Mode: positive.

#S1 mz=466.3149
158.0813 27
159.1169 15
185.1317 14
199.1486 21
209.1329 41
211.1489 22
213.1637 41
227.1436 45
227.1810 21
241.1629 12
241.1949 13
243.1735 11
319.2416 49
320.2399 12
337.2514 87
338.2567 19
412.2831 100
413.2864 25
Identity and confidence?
Level 2: glycocholic acid | C26H43NO6 | [M+H]+ | CC(CCC(=O)NCC(=O)O)C1CCC2C3C(O)CC4CC(O)CCC4(C)C3CC(O)C12C. Compound class: Lipids and lipid-like molecules / Steroids and steroid derivatives. Retention 273 s.
Fragment ions: 158.0813 C7H12NO3+ (*C(C)CCC(=O)NCC(=O)O); 159.1169 C12H15+; 185.1317 C14H17+; 199.1486 C15H19+; 209.1329 C16H17+; 211.1489 C16H19+; 213.1637 C16H21+; 227.1436 C16H19O+; 241.1949 C18H25+; 243.1735 C17H23O+; 319.2416 C24H31+; 337.2514 C24H33O+; 412.2831 C26H38NO3+ (loss of 3 H2O)

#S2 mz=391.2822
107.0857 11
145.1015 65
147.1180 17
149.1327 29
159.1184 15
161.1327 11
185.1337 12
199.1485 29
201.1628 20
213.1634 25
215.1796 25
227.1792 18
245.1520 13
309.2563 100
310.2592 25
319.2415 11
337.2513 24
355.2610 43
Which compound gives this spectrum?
Level 2: 12-Ketolithocholic acid | C24H38O4 | [M+H]+ | CC(CCC(=O)O)C1CCC2C3CCC4CC(O)CCC4(C)C3CC(=O)C12C. Retention 322 s.
Fragment ions: 107.0857 C8H11+; 145.1015 C11H13+; 149.1327 C11H17+; 161.1327 C12H17+; 199.1485 C15H19+; 201.1628 C15H21+; 213.1634 C16H21+; 215.1796 C16H23+; 227.1792 C17H23+; 309.2563 C23H33+ (loss of CH6O4); 319.2415 C24H31+ (loss of H8O4); 337.2513 C24H33O+ (loss of 3 H2O)

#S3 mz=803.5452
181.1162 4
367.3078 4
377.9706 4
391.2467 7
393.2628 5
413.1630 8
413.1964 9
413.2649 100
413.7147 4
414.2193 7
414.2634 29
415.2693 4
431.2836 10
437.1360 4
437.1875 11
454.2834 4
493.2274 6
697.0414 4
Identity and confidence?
The ion is C48H76NaO8+. Likely class: Steroids and steroid derivatives. Retention 323 s.
Fragment ions: 413.1964 C24H29O6+; 413.2649 C24H38NaO4+; 414.2634 C22H38O7+•

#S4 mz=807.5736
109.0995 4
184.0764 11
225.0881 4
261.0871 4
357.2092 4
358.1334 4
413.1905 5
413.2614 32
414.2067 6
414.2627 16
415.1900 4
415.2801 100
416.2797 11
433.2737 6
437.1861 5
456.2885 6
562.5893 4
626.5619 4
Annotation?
The ion is C48H80NaO8+. Likely class: Steroids and steroid derivatives. Retention 341 s.
Fragment ions: 415.2801 C24H40NaO4+; 433.2737 C29H37O3+

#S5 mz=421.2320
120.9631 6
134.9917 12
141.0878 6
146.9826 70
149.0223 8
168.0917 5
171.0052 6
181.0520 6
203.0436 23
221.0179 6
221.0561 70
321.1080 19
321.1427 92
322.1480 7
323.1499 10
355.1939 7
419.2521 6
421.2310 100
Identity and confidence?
Level 2: Tri(butoxyethyl)phosphate | C18H39O7P | [M+Na]+ | C(COP(=O)(OCCOCCCC)OCCOCCCC)OCCCC. Retention 482 s.
Fragment ions: 141.0878 C6H14NaO2+; 146.9826 C2H5NaO4P+; 203.0436 C6H13NaO4P+; 321.1427 C12H27NaO6P+; 421.2310 precursor

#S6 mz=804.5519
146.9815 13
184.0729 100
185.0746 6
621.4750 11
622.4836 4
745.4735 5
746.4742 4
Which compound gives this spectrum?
[M+H]+ of PC 38:7, C46H78NO8P. Retention 487 s.
Fragment ions: 184.0729 C5H15NO4P+

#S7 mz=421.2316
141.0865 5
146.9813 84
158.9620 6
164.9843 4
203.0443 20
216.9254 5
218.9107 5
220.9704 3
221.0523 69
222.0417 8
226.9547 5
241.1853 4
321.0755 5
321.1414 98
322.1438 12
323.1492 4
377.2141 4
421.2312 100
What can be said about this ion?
[M+Na]+ of Tri(butoxyethyl)phosphate (C18H39O7P); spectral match. CCCCOCCOP(=O)(OCCOCCCC)OCCOCCCC A positional isomer or stereoisomer could give the same spectrum. Compound class: Organic acids and derivatives / Organic phosphoric acids and derivatives. Retention 610 s.
Fragment ions: 146.9813 C2H5NaO4P+; 203.0443 C6H13NaO4P+; 421.2312 precursor

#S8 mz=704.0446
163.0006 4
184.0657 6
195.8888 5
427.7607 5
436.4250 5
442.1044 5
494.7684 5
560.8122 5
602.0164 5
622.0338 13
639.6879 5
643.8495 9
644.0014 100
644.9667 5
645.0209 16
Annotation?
C19H22ClF3N3O20+ fits the precursor and fragments; [M+H]+ of C19H21ClF3N3O20. Structure not assigned. Retention 756 s.
Fragment ions: 163.0006 C6H2F3O2+; 644.0014 C17H16ClF3N2O19+•; 644.9667 C16H13ClF3N2O20+ (loss of C3H9N); 645.0209 C18H19ClF3NO19+•

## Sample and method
Source given for the study: animalia
Instrument: maXis
Preparation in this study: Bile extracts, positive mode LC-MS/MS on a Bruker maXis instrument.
Material: bile
Method: positive mode LC-MS/MS, maXis
Study: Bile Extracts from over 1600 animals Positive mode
Tags: Bile Acids, Animals, Bile Salts
